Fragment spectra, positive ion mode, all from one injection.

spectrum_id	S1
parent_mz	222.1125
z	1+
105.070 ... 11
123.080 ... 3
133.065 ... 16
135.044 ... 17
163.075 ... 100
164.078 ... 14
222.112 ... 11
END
The ion is C12H16NO3+. Class: Benzodioxoles. Eluted at 200 s.
Peak assignments: 222.112 precursor | 163.075 C10H11O2+ (C2H5NO lost) | 135.044 C8H7O2+ (C4H9NO lost) | 133.065 C9H9O+ (C3H7NO2 lost) | 105.070 C8H9+

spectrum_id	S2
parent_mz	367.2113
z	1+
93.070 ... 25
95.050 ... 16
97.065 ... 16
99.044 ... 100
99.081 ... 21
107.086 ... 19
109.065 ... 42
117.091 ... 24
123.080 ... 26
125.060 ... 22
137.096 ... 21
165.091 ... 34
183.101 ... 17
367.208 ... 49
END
Ion formula probably C20H31O6+. Eluted at 201 s.
Peak assignments: 367.208 precursor | 183.101 C10H15O3+ | 165.091 C10H13O2+ | 137.096 C9H13O+ | 125.060 C7H9O2+ | 117.091 C6H13O2+ | 109.065 C7H9O+ | 107.086 C8H11+ | 99.081 C6H11O+ | 99.044 C5H7O2+ | 97.065 C6H9O+ | 95.050 C6H7O+ | 93.070 C7H9+

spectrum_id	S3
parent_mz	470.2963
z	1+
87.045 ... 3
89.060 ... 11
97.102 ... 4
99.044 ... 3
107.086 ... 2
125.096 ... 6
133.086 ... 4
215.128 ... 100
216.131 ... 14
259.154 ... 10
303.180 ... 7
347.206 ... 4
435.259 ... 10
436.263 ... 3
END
Ion C21H44NO10+, likely [M+NH4]+ of C21H40O10; structure open. Eluted at 201 s.
Structure candidates for C21H40O10 [M+NH4]+, most likely first: O=C(O)CCCCCCCC(=O)OCCOCCOCCOCCOCCOCCO (in silico) 0.19 | none of these 0.81
Peak assignments: 435.259 C21H39O9+ (H2O + NH3 lost) | 215.128 C11H19O4+ | 89.060 C4H9O2+

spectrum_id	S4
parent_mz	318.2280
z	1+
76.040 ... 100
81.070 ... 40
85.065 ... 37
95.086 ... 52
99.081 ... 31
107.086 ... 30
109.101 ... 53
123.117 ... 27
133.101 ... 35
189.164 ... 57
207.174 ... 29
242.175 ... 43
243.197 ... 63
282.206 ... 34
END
Ion C16H32NO5+, likely [M+H]+ of C16H31NO5; structure open. Class: Carboxylic acids and derivatives. Eluted at 202 s.
Peak assignments: 282.206 C16H28NO3+ (2 H2O lost) | 243.197 C14H27O3+ (C2H5NO2 lost) | 242.175 C13H24NO3+ (C3H8O2 lost) | 207.174 C14H23O+ | 189.164 C14H21+ | 123.117 C9H15+ | 109.101 C8H13+ | 107.086 C8H11+ | 99.081 C6H11O+ | 95.086 C7H11+ | 85.065 C5H9O+ | 81.070 C6H9+ | 76.040 C2H6NO2+

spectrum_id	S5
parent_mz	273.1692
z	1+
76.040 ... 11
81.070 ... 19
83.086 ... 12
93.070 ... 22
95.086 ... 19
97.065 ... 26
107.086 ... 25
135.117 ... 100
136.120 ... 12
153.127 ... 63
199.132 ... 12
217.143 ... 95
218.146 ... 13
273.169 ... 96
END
Ion C14H25O5+, likely [M+H]+ of C14H24O5; structure open. Eluted at 203 s.
Peak assignments: 273.169 precursor | 217.143 C11H21O4+ (C3H4O lost) | 199.132 C11H19O3+ (C3H6O2 lost) | 153.127 C10H17O+ | 135.117 C10H15+ | 107.086 C8H11+ | 97.065 C6H9O+ | 95.086 C7H11+ | 93.070 C7H9+ | 83.086 C6H11+ | 81.070 C6H9+

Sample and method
Source given for the study: environmental samples
Acquired on: Q Exactive
Study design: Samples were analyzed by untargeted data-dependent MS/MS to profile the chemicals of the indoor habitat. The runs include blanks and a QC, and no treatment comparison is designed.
Setting: roommates apartment
Extract: 50% ethanol swab
Material: surface swab
Title: MS Human Habitat Group 4
